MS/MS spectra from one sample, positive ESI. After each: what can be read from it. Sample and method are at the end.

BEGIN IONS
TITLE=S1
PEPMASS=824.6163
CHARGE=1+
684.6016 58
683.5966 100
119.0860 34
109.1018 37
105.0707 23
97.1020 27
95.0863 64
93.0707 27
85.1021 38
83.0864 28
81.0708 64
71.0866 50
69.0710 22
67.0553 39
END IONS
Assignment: Composition C47H87NO8P+; not identified further. Elutes at 982 s.
Annotated peaks: 67.0553 = C5H7+; 69.0710 = C5H9+; 71.0866 = C5H11+; 81.0708 = C6H9+; 83.0864 = C6H11+; 85.1021 = C6H13+; 93.0707 = C7H9+; 95.0863 = C7H11+; 97.1020 = C7H13+; 105.0707 = C8H9+; 109.1018 = C8H13+; 119.0860 = C9H11+; 683.5966 = C45H79O4+

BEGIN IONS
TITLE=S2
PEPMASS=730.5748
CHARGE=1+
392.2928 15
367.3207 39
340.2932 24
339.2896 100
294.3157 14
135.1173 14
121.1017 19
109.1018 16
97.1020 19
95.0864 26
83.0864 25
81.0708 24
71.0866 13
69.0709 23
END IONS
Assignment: Composition C41H81NO7P+; not identified further. Elutes at 983 s.
Annotated peaks: 69.0709 = C5H9+; 71.0866 = C5H11+; 81.0708 = C6H9+; 83.0864 = C6H11+; 95.0864 = C7H11+; 97.1020 = C7H13+; 109.1018 = C8H13+; 121.1017 = C9H13+; 135.1173 = C10H15+; 294.3157 = C20H40N+; 339.2896 = C21H39O3+; 367.3207 = C23H43O3+; 392.2928 = C20H43NO4P+

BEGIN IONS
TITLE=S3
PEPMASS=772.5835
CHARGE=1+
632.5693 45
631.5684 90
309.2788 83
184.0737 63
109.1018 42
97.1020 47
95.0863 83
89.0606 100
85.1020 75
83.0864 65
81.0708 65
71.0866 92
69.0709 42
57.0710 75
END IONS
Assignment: Composition C43H83NO8P+; not identified further. Elutes at 985 s.
Annotated peaks: 57.0710 = C4H9+; 69.0709 = C5H9+; 71.0866 = C5H11+; 81.0708 = C6H9+; 83.0864 = C6H11+; 85.1020 = C6H13+; 95.0863 = C7H11+; 97.1020 = C7H13+; 109.1018 = C8H13+; 184.0737 = C5H15NO4P+; 309.2788 = C20H37O2+; 631.5684 = C41H75O4+

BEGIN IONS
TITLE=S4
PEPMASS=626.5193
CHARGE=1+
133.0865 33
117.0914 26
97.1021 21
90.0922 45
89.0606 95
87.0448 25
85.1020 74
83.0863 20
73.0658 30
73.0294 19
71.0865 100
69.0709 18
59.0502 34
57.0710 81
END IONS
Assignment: Composition C33H72NO9+; not identified further. Elutes at 986 s.
Annotated peaks: 57.0710 = C4H9+; 59.0502 = C3H7O+; 69.0709 = C5H9+; 71.0865 = C5H11+; 73.0294 = C3H5O2+; 73.0658 = C4H9O+; 83.0863 = C6H11+; 85.1020 = C6H13+; 87.0448 = C4H7O2+; 97.1021 = C7H13+; 117.0914 = C6H13O2+

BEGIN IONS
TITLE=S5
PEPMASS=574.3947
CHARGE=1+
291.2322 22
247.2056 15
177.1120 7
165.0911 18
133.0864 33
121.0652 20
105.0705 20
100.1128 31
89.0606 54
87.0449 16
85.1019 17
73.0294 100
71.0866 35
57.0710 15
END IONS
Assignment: Composition C30H56NO9+; not identified further. Elutes at 986 s.
Annotated peaks: 57.0710 = C4H9+; 71.0866 = C5H11+; 73.0294 = C3H5O2+; 85.1019 = C6H13+; 87.0449 = C4H7O2+; 89.0606 = C4H9O2+; 105.0705 = C8H9+; 121.0652 = C8H9O+; 133.0864 = C6H13O3+; 165.0911 = C10H13O2+; 177.1120 = C8H17O4+; 247.2056 = C17H27O+; 291.2322 = C19H31O2+

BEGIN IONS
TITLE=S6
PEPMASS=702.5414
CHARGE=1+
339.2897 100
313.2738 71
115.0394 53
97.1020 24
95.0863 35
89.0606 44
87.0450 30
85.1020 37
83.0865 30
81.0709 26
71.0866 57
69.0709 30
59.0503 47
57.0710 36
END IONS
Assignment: Composition C39H77NO7P+; not identified further. Elutes at 989 s.
Annotated peaks: 57.0710 = C4H9+; 59.0503 = C3H7O+; 69.0709 = C5H9+; 71.0866 = C5H11+; 81.0709 = C6H9+; 83.0865 = C6H11+; 85.1020 = C6H13+; 87.0450 = C4H7O2+; 95.0863 = C7H11+; 97.1020 = C7H13+; 115.0394 = C5H7O3+; 313.2738 = C19H37O3+; 339.2897 = C21H39O3+

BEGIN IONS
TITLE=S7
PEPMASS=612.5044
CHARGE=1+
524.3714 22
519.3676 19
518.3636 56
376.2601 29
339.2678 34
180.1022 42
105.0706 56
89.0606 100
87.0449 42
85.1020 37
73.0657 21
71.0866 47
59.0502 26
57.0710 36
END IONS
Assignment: Composition C32H70NO9+; not identified further. Elutes at 989 s.
Annotated peaks: 57.0710 = C4H9+; 59.0502 = C3H7O+; 71.0866 = C5H11+; 73.0657 = C4H9O+; 85.1020 = C6H13+; 87.0449 = C4H7O2+; 105.0706 = C8H9+; 180.1022 = C10H14NO2+

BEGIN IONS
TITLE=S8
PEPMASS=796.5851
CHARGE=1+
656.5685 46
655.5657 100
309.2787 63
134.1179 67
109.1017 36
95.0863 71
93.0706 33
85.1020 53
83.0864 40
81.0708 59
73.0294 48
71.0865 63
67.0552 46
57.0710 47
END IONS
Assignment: PE 40:4, C45H82NO8P, [M+H]+; phosphatidylethanolamine by its class-specific fragments. Elutes at 989 s.
Annotated peaks: 57.0710 = C4H9+; 67.0552 = C5H7+; 71.0865 = C5H11+; 73.0294 = C3H5O2+; 81.0708 = C6H9+; 83.0864 = C6H11+; 85.1020 = C6H13+; 93.0706 = C7H9+; 95.0863 = C7H11+; 109.1017 = C8H13+; 134.1179 = C6H16NO2+; 309.2787 = C20H37O2+; 655.5657 = C43H75O4+

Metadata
Organism: Fusarium fujikuroi
MS platform: Q Exactive
Study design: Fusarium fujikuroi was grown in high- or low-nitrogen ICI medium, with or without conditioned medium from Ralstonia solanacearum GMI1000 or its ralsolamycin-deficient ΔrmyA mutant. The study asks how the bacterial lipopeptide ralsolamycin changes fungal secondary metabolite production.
Material: culture extract
Medium: low-nitrogen ICI medium (6 mM NH4NO3)
Treatment: unconditioned medium control
Dataset: Fusarium
